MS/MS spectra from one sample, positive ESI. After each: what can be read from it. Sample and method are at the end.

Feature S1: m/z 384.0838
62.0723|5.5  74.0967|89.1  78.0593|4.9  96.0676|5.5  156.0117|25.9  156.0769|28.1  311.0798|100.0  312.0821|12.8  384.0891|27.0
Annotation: C16H16F2N3O4S+ fits the precursor and fragments; [M+H]+ of C16H15F2N3O4S. Structure not assigned. Eluted at 154 s.
Peaks:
  74.0967 = C4H12N+

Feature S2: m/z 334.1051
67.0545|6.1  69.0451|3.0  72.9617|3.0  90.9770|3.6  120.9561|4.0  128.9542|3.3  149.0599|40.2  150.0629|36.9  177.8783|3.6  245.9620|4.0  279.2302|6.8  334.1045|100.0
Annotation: C18H17NNaO4+; most likely C18H17NO4 as [M+Na]+. No structure assigned. This ion alone may not settle the call. Confidence 0.90. Eluted at 207 s.
Peaks:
  67.0545 = C5H7+
  149.0599 = C9H9O2+
  334.1045 = C18H17NNaO4+ precursor

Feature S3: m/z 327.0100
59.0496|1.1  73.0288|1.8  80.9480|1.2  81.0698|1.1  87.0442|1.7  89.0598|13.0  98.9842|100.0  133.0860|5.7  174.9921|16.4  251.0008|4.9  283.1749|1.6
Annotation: Ion formula C9H19Cl3O4P+; adduct and structure open. Class: Organic phosphoric acids and derivatives. Confidence 0.98. Eluted at 213 s.
Chance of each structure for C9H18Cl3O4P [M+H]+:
  0.28 Tris(1-chloro-2-propyl)phosphate, CC(CCl)OP(=O)(OC(C)CCl)OC(C)CCl
  0.05 bis(1-chloropropan-2-yl) 2-chloropropyl phosphate, CC(Cl)COP(=O)(OC(C)CCl)OC(C)CCl
  0.04 Tris(2-chloropropyl) phosphate, CC(Cl)COP(=O)(OCC(C)Cl)OCC(C)Cl
  0.63 something else

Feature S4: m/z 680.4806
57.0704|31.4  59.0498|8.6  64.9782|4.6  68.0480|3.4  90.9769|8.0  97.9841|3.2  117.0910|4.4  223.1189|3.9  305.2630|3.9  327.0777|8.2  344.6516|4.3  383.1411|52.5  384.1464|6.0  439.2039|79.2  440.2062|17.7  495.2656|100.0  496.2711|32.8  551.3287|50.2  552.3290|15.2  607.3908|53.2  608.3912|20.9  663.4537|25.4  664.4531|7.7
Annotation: Ion formula C42H67NO4P+; adduct and structure open. Class: Organic phosphoric acids and derivatives. Confidence 0.94. Eluted at 417 s.
Peaks:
  57.0704 = C4H9+
  59.0498 = C3H7O+
  327.0777 = C18H16O4P+
  383.1411 = C22H24O4P+
  439.2039 = C26H32O4P+
  495.2656 = C30H40O4P+
  551.3287 = C34H48O4P+
  607.3908 = C38H56O4P+ loss of C4H11N
  663.4537 = C42H64O4P+ loss of NH3
  664.4531 = C41H63NO4P+ loss of CH4

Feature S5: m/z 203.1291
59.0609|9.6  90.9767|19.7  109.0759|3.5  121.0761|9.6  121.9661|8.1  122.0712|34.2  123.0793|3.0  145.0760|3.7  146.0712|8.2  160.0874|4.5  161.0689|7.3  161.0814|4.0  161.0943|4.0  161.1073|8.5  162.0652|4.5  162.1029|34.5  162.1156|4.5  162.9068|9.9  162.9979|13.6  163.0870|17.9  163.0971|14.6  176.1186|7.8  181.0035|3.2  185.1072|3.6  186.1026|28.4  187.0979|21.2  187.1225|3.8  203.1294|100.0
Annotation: Ion formula C11H15N4+; adduct and structure open. Confidence 0.90. Eluted at 460 s.
Peaks:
  59.0609 = C2H7N2+
  109.0759 = C6H9N2+ loss of C5H6N2
  121.0761 = C7H9N2+ loss of C4H6N2
  122.0712 = C6H8N3+ loss of C5H7N
  145.0760 = C9H9N2+ loss of C2H6N2
  146.0712 = C8H8N3+ loss of C3H7N
  160.0874 = C9H10N3+ loss of C2H5N
  161.0814 = C8H9N4+ loss of C3H6
  161.1073 = C10H13N2+ loss of CH2N2
  162.1029 = C9H12N3+ loss of C2H3N
  163.0971 = C8H11N4+ loss of C3H4
  176.1186 = C10H14N3+ loss of HCN
  186.1026 = C11H12N3+ loss of NH3
  187.0979 = C10H11N4+ loss of CH4
  203.1294 = C11H15N4+ precursor

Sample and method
Species: Homo sapiens
Acquired on: Q Exactive
Study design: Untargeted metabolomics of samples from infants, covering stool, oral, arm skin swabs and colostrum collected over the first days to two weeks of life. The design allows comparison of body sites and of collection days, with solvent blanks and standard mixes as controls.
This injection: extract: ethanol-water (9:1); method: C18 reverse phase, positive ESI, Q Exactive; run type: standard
